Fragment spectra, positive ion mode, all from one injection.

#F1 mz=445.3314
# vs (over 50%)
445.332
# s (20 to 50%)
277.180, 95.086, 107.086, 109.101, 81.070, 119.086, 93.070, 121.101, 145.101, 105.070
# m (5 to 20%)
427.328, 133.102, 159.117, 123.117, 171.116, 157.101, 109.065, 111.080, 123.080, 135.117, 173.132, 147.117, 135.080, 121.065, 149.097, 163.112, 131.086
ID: Composition C28H45O4+; not identified further. (p = 1.00). Retention time: 9.8 min.
Fragment ions: 81.070 C6H9+; 93.070 C7H9+; 95.086 C7H11+; 105.070 C8H9+; 107.086 C8H11+; 109.065 C7H9O+; 109.101 C8H13+; 111.080 C7H11O+; 119.086 C9H11+; 121.065 C8H9O+; 123.117 C9H15+; 131.086 C10H11+; 135.117 C10H15+; 147.117 C11H15+; 149.097 C10H13O+; 157.101 C12H13+; 159.117 C12H15+; 163.112 C11H15O+; 171.116 C13H15+; 173.132 C13H17+; 277.180 C17H25O3+; 445.332 C28H45O4+ (precursor)

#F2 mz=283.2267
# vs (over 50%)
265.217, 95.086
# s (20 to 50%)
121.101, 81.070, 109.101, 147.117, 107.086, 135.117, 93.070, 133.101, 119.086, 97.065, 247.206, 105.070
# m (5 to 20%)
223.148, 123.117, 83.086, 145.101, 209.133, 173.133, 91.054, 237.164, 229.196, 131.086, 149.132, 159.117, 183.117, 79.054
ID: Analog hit: FA 18:2;O3 | [M+H-H2O]+ | delta -27.9949 | -CO. Ion formula C17H31O3+. The link is tentative. Retention time: 10.3 min.
Fragment ions: 79.054 C6H7+; 81.070 C6H9+; 83.086 C6H11+; 91.054 C7H7+; 93.070 C7H9+; 95.086 C7H11+; 97.065 C6H9O+; 105.070 C8H9+; 107.086 C8H11+; 109.101 C8H13+; 119.086 C9H11+; 123.117 C9H15+; 131.086 C10H11+; 135.117 C10H15+; 147.117 C11H15+; 149.132 C11H17+; 247.206 C17H27O+ (loss of 2 H2O); 265.217 C17H29O2+ (loss of H2O)

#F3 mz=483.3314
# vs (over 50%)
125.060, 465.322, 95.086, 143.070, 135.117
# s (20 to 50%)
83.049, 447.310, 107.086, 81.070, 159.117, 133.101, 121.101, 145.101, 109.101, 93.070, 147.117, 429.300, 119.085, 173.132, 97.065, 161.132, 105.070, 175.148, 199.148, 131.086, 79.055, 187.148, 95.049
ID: Composition C27H47O7+; not identified further. (p = 0.99). Retention time: 10.2 min.
Fragment ions: 79.055 C6H7+; 81.070 C6H9+; 83.049 C5H7O+; 93.070 C7H9+; 95.049 C6H7O+; 95.086 C7H11+; 97.065 C6H9O+; 105.070 C8H9+; 107.086 C8H11+; 109.101 C8H13+; 119.085 C9H11+; 125.060 C7H9O2+; 131.086 C10H11+; 135.117 C10H15+; 143.070 C7H11O3+; 147.117 C11H15+; 159.117 C12H15+; 161.132 C12H17+; 173.132 C13H17+; 175.148 C13H19+; 187.148 C14H19+; 199.148 C15H19+; 429.300 C27H41O4+ (loss of 3 H2O); 447.310 C27H43O5+ (loss of 2 H2O); 465.322 C27H45O6+ (loss of H2O)

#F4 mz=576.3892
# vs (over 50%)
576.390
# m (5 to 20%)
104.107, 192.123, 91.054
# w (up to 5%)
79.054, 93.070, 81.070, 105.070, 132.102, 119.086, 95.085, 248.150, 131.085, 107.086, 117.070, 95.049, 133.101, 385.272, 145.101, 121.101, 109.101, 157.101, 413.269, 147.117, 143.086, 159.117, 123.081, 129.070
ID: Composition C33H54NO7+; not identified further. (p = 0.99). Retention time: 10.3 min.
Fragment ions: 79.054 C6H7+; 81.070 C6H9+; 91.054 C7H7+; 93.070 C7H9+; 95.049 C6H7O+; 95.085 C7H11+; 104.107 C5H14NO+; 105.070 C8H9+; 107.086 C8H11+; 109.101 C8H13+; 117.070 C9H9+; 119.086 C9H11+; 129.070 C10H9+; 131.085 C10H11+; 132.102 C6H14NO2+; 143.086 C11H11+; 147.117 C11H15+; 157.101 C12H13+; 159.117 C12H15+; 192.123 C8H18NO4+; 248.150 C11H22NO5+; 413.269 C26H37O4+; 576.390 C33H54NO7+ (precursor)

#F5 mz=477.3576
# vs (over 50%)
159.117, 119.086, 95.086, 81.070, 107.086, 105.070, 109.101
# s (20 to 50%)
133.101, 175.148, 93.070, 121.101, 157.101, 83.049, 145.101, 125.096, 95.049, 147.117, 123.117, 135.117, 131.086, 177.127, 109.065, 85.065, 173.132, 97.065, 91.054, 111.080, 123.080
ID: Composition C29H49O5+; not identified further. (p = 0.99). Retention time: 9.8 min.
Fragment ions: 81.070 C6H9+; 83.049 C5H7O+; 85.065 C5H9O+; 91.054 C7H7+; 93.070 C7H9+; 95.049 C6H7O+; 95.086 C7H11+; 97.065 C6H9O+; 105.070 C8H9+; 107.086 C8H11+; 109.065 C7H9O+; 109.101 C8H13+; 111.080 C7H11O+; 119.086 C9H11+; 123.117 C9H15+; 125.096 C8H13O+; 131.086 C10H11+; 135.117 C10H15+; 147.117 C11H15+; 157.101 C12H13+; 159.117 C12H15+; 173.132 C13H17+; 175.148 C13H19+; 177.127 C12H17O+

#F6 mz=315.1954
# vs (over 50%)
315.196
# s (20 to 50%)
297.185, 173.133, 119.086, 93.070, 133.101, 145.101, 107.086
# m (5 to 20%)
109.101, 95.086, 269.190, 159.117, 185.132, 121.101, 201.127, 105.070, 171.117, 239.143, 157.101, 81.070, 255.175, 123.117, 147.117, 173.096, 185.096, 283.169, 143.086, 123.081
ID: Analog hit: 7-hydroxy-10-(hydroxymethyl)-4,8,11,15-tetramethylbicyclo[11.2.0]pentadeca-4,8,14-trien-6-one | CC1=CC(=O)C(O)C(C)=CC(CO)C(C)CC2C=C(C)C2CC1 | [M+H-H2O]+ | delta +13.9793 | +O -H2. Ion formula C20H27O3+. The formula is firmer than the structure. Retention time: 10.1 min.
Fragment ions: 81.070 C6H9+; 93.070 C7H9+; 95.086 C7H11+; 105.070 C8H9+; 107.086 C8H11+; 109.101 C8H13+; 119.086 C9H11+; 123.117 C9H15+; 143.086 C11H11+; 147.117 C11H15+; 157.101 C12H13+; 159.117 C12H15+; 171.117 C13H15+; 173.096 C12H13O+; 173.133 C13H17+; 185.096 C13H13O+; 185.132 C14H17+; 201.127 C14H17O+; 269.190 C19H25O+ (loss of CH2O2); 297.185 C20H25O2+ (loss of H2O); 315.196 C20H27O3+ (precursor)

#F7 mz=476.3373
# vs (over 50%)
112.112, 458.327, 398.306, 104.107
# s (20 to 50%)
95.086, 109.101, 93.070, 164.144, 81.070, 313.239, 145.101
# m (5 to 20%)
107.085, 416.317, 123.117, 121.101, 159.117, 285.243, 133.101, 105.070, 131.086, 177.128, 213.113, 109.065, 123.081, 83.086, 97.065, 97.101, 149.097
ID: Composition C28H46NO5+; not identified further. Class: Steroids and steroid derivatives. (p = 1.00). Retention time: 10.1 min.
Fragment ions: 81.070 C6H9+; 83.086 C6H11+; 93.070 C7H9+; 95.086 C7H11+; 97.065 C6H9O+; 97.101 C7H13+; 104.107 C5H14NO+; 105.070 C8H9+; 107.085 C8H11+; 109.065 C7H9O+; 109.101 C8H13+; 112.112 C7H14N+; 123.117 C9H15+; 131.086 C10H11+; 149.097 C10H13O+; 159.117 C12H15+; 164.144 C11H18N+; 177.128 C12H17O+; 213.113 C11H17O4+; 285.243 C17H33O3+; 313.239 C21H31NO+•; 398.306 C26H40NO2+ (loss of C2H6O3); 416.317 C26H42NO3+ (loss of C2H4O2); 458.327 C28H44NO4+ (loss of H2O)

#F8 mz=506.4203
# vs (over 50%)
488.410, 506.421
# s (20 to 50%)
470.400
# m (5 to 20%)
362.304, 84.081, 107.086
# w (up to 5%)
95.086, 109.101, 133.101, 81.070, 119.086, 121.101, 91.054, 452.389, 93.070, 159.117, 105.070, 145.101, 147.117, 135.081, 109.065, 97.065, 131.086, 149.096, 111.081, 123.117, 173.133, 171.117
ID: Composition C31H56NO4+; not identified further. (p = 0.90). Retention time: 9.5 min.
Fragment ions: 81.070 C6H9+; 84.081 C5H10N+; 95.086 C7H11+; 107.086 C8H11+; 109.101 C8H13+; 470.400 C31H52NO2+ (loss of 2 H2O); 488.410 C31H54NO3+ (loss of H2O); 506.421 C31H56NO4+ (precursor)

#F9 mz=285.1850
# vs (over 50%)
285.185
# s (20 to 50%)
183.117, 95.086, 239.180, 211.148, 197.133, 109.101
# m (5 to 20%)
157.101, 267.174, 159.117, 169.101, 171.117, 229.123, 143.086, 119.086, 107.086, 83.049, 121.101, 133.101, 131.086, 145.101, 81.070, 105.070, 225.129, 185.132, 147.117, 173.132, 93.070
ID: Composition C19H25O2+; not identified further. (p = 0.99). Retention time: 9.5 min.
Fragment ions: 81.070 C6H9+; 83.049 C5H7O+; 93.070 C7H9+; 95.086 C7H11+; 105.070 C8H9+; 107.086 C8H11+; 109.101 C8H13+; 119.086 C9H11+; 131.086 C10H11+; 143.086 C11H11+; 147.117 C11H15+; 157.101 C12H13+; 159.117 C12H15+; 169.101 C13H13+; 171.117 C13H15+; 173.132 C13H17+; 183.117 C14H15+; 185.132 C14H17+; 197.133 C15H17+ (loss of C4H8O2); 211.148 C16H19+ (loss of C3H6O2); 229.123 C15H17O2+ (loss of C4H8); 239.180 C18H23+ (loss of CH2O2); 267.174 C19H23O+ (loss of H2O); 285.185 C19H25O2+ (precursor)

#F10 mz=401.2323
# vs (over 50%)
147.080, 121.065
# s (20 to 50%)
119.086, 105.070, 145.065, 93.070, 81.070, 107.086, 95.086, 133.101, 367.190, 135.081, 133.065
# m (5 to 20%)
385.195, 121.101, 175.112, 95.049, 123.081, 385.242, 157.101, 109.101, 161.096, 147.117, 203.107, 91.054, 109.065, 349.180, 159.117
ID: Likely formula C24H32O5 ([M+H]+, ion C24H33O5+). (p = 0.85). Retention time: 9.6 min.
Fragment ions: 81.070 C6H9+; 91.054 C7H7+; 93.070 C7H9+; 95.049 C6H7O+; 95.086 C7H11+; 105.070 C8H9+; 107.086 C8H11+; 109.065 C7H9O+; 109.101 C8H13+; 119.086 C9H11+; 121.065 C8H9O+; 133.065 C9H9O+; 145.065 C10H9O+; 147.080 C10H11O+; 147.117 C11H15+; 157.101 C12H13+; 159.117 C12H15+; 161.096 C11H13O+; 175.112 C12H15O+; 203.107 C13H15O2+; 349.180 C23H25O3+ (loss of CH8O2); 367.190 C23H27O4+ (loss of CH6O)

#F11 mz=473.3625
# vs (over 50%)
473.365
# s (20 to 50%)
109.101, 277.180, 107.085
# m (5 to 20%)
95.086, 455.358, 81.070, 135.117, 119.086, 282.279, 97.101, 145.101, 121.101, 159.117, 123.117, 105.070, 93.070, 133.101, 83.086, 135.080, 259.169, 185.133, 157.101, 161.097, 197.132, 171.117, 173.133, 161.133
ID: Composition C30H49O4+; not identified further. (p = 1.00). Retention time: 10.3 min.
Fragment ions: 81.070 C6H9+; 83.086 C6H11+; 93.070 C7H9+; 95.086 C7H11+; 97.101 C7H13+; 105.070 C8H9+; 107.085 C8H11+; 109.101 C8H13+; 119.086 C9H11+; 123.117 C9H15+; 135.117 C10H15+; 157.101 C12H13+; 159.117 C12H15+; 161.097 C11H13O+; 161.133 C12H17+; 171.117 C13H15+; 173.133 C13H17+; 185.133 C14H17+; 197.132 C15H17+; 259.169 C17H23O2+; 277.180 C17H25O3+; 473.365 C30H49O4+ (precursor)

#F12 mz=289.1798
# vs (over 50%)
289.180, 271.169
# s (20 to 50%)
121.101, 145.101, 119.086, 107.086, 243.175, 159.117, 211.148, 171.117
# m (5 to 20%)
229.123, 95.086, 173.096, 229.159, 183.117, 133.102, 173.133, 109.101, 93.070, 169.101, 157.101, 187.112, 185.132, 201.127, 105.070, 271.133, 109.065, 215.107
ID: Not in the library, but it fragments like 3,8,12,16-tetramethyl-7,18-dioxatricyclo[13.3.0.06,8]octadeca-2,11,15-trien-17-one (CC1=CCCC2(C)OC2CCC(C)=CC2OC(=O)C(C)=C2CC1) offset by -28.0313 = -C2H4. Formula C18H24O3, [M+H]+. The formula is firmer than the structure. Retention time: 9.1 min.
Fragment ions: 93.070 C7H9+; 95.086 C7H11+; 105.070 C8H9+; 107.086 C8H11+; 109.101 C8H13+; 119.086 C9H11+; 157.101 C12H13+; 159.117 C12H15+; 169.101 C13H13+; 171.117 C13H15+; 173.096 C12H13O+; 173.133 C13H17+; 183.117 C14H15+; 185.132 C14H17+; 201.127 C14H17O+ (loss of C4H8O2); 211.148 C16H19+ (loss of C2H6O3); 229.159 C16H21O+ (loss of C2H4O2); 243.175 C17H23O+ (loss of CH2O2); 271.169 C18H23O2+ (loss of H2O); 289.180 C18H25O3+ (precursor)

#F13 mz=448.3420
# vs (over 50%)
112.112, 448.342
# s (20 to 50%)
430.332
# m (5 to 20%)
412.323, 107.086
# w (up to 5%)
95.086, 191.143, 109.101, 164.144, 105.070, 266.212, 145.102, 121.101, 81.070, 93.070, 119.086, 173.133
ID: Composition C27H46NO4+; not identified further. Class: Steroids and steroid derivatives. (p = 1.00). Retention time: 10.2 min.
Fragment ions: 107.086 C8H11+; 112.112 C7H14N+; 430.332 C27H44NO3+ (loss of H2O); 448.342 C27H46NO4+ (precursor)

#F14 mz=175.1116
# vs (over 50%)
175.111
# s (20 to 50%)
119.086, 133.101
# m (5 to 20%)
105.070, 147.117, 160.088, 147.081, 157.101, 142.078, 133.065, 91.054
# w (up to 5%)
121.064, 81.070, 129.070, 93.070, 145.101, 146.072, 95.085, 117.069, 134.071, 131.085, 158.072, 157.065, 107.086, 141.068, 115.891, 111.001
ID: Composition C12H15O+; not identified further. (p = 1.00). Retention time: 10.4 min.
Fragment ions: 81.070 C6H9+ (loss of C6H6O); 91.054 C7H7+ (loss of C5H8O); 93.070 C7H9+ (loss of C5H6O); 95.085 C7H11+ (loss of C5H4O); 105.070 C8H9+ (loss of C4H6O); 107.086 C8H11+ (loss of C4H4O); 117.069 C9H9+ (loss of C3H6O); 119.086 C9H11+ (loss of C3H4O); 121.064 C8H9O+ (loss of C4H6); 129.070 C10H9+ (loss of C2H6O); 131.085 C10H11+ (loss of C2H4O); 133.065 C9H9O+ (loss of C3H6); 142.078 C11H10+•; 146.072 C10H10O+•; 147.081 C10H11O+ (loss of C2H4); 147.117 C11H15+ (loss of CO); 157.101 C12H13+ (loss of H2O); 160.088 C11H12O+•; 175.111 C12H15O+ (precursor)

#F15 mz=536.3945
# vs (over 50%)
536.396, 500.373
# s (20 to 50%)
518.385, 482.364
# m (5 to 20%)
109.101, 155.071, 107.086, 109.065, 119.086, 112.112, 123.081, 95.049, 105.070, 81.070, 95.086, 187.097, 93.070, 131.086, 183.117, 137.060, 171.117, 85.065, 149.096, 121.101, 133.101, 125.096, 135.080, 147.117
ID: Likely formula C31H53NO6 ([M+H]+, ion C31H54NO6+). (p = 0.84). Retention time: 9.6 min.
Fragment ions: 81.070 C6H9+; 85.065 C5H9O+; 93.070 C7H9+; 95.049 C6H7O+; 95.086 C7H11+; 105.070 C8H9+; 107.086 C8H11+; 109.065 C7H9O+; 109.101 C8H13+; 112.112 C7H14N+; 119.086 C9H11+; 125.096 C8H13O+; 131.086 C10H11+; 137.060 C8H9O2+; 147.117 C11H15+; 149.096 C10H13O+; 155.071 C8H11O3+; 171.117 C13H15+; 183.117 C14H15+; 187.097 C9H15O4+; 482.364 C31H48NO3+ (loss of 3 H2O); 500.373 C31H50NO4+ (loss of 2 H2O); 518.385 C31H52NO5+ (loss of H2O); 536.396 C31H54NO6+ (precursor)

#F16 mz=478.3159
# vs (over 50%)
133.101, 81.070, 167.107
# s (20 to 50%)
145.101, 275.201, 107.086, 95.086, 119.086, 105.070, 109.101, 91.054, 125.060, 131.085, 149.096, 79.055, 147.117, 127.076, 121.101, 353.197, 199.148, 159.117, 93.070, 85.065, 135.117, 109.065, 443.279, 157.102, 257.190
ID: Composition C27H44NO6+; not identified further. (p = 0.99). Retention time: 10.4 min.
Fragment ions: 79.055 C6H7+; 81.070 C6H9+; 85.065 C5H9O+; 91.054 C7H7+; 93.070 C7H9+; 95.086 C7H11+; 105.070 C8H9+; 107.086 C8H11+; 109.065 C7H9O+; 109.101 C8H13+; 119.086 C9H11+; 125.060 C7H9O2+; 127.076 C7H11O2+; 131.085 C10H11+; 135.117 C10H15+; 147.117 C11H15+; 149.096 C10H13O+; 157.102 C12H13+; 159.117 C12H15+; 167.107 C10H15O2+; 199.148 C15H19+; 257.190 C18H25O+; 275.201 C18H27O2+; 353.197 C19H29O6+; 443.279 C27H39O5+ (loss of H2O + NH3)

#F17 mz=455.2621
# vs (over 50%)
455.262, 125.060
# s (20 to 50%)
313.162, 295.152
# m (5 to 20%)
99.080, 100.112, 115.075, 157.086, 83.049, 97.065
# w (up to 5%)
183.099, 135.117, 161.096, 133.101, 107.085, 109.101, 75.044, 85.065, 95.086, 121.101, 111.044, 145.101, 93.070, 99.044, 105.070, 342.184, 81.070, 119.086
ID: Likely formula C22H40O8 ([M+Na]+, ion C22H40NaO8+). (p = 0.95). Retention time: 10.3 min.
Fragment ions: 75.044 C3H7O2+; 83.049 C5H7O+; 85.065 C5H9O+; 93.070 C7H9+; 95.086 C7H11+; 97.065 C6H9O+; 99.044 C5H7O2+; 99.080 C6H11O+; 105.070 C8H9+; 107.085 C8H11+; 109.101 C8H13+; 111.044 C6H7O2+; 115.075 C6H11O2+; 125.060 C7H9O2+; 135.117 C10H15+; 157.086 C8H13O3+; 161.096 C11H13O+; 183.099 C8H16NaO3+; 295.152 C14H24NaO5+; 313.162 C14H26NaO6+; 455.262 C22H40NaO8+ (precursor)

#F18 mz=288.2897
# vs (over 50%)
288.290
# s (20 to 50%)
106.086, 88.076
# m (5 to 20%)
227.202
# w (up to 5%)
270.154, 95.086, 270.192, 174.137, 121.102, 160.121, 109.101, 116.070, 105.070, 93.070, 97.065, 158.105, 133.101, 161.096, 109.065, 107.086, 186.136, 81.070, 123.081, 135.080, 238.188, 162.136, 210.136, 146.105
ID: Composition C17H38NO2+; not identified further. (p = 0.95). Retention time: 9.2 min.
Fragment ions: 81.070 C6H9+; 88.076 C4H10NO+; 93.070 C7H9+; 95.086 C7H11+; 97.065 C6H9O+; 106.086 C4H12NO2+; 107.086 C8H11+; 109.101 C8H13+; 288.290 C17H38NO2+ (precursor)
Possible structures for C17H34O2 [M+NH4]+ (probability): Methyl hexadecanoate, CCCCCCCCCCCCCCCC(=O)OC, p=0.30; FA 17:0, CCCCCCCCCCCCCCCCC(=O)O, p=0.29; other, p=0.41

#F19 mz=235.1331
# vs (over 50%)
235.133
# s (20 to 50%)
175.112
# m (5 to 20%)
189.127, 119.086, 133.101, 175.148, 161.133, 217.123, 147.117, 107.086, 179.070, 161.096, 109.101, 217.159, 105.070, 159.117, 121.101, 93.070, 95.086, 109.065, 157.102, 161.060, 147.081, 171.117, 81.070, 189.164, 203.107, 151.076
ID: Level 3: related to the [M+H]+ ion of Terrecyclic Acid, C=C1C(=O)CC2C3CCC(C(=O)O)C12CC3(C)C, with -CH2 (-14.0157 Da). Likely C14H18O3, observed as [M+H]+. Treat the relationship as a lead only. Retention time: 9.7 min.
Fragment ions: 81.070 C6H9+; 93.070 C7H9+; 95.086 C7H11+; 105.070 C8H9+; 107.086 C8H11+; 109.065 C7H9O+; 119.086 C9H11+; 147.081 C10H11O+ (loss of C4H8O2); 147.117 C11H15+ (loss of C3H4O3); 151.076 C9H11O2+ (loss of C5H8O); 157.102 C12H13+ (loss of C2H6O3); 159.117 C12H15+ (loss of C2H4O3); 161.060 C10H9O2+ (loss of C4H10O); 161.096 C11H13O+ (loss of C3H6O2); 161.133 C12H17+ (loss of C2H2O3); 171.117 C13H15+ (loss of CH2O2 + H2O); 175.112 C12H15O+ (loss of C2H4O2); 179.070 C10H11O3+ (loss of C4H8); 189.127 C13H17O+ (loss of CH2O2); 217.123 C14H17O2+ (loss of H2O); 235.133 C14H19O3+ (precursor)

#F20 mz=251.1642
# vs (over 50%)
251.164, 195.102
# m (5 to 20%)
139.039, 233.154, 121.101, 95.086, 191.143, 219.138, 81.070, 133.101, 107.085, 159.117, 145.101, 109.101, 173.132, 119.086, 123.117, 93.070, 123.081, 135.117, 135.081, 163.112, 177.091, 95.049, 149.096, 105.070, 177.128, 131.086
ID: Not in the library, but it fragments like alpha-Cyperone (C=C(C)C1C=C2C(C)C(=O)CCC2(C)CC1) offset by +31.9898 = +O2. Ion C15H23O3+, neutral C15H22O3. Treat the relationship as a lead only. Retention time: 9.8 min.
Fragment ions: 81.070 C6H9+; 93.070 C7H9+; 95.086 C7H11+; 105.070 C8H9+; 107.085 C8H11+; 109.101 C8H13+; 119.086 C9H11+; 123.117 C9H15+; 131.086 C10H11+; 135.117 C10H15+; 149.096 C10H13O+; 159.117 C12H15+ (loss of C3H8O3); 163.112 C11H15O+ (loss of C4H8O2); 173.132 C13H17+ (loss of C2H6O3); 177.091 C11H13O2+ (loss of C4H10O); 177.128 C12H17O+ (loss of C3H6O2); 191.143 C13H19O+ (loss of C2H4O2); 195.102 C11H15O3+ (loss of C4H8); 233.154 C15H21O2+ (loss of H2O); 251.164 C15H23O3+ (precursor)

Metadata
Source given for the study: environmental samples
Acquired on: Q Exactive
Study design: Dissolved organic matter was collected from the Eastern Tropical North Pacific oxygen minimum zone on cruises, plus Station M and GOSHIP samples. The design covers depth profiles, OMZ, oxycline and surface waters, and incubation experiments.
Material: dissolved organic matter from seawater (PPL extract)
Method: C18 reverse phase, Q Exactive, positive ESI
Extract: solid phase extraction (PPL), methanol
Dataset: Lab ETNP 2017 and 2018
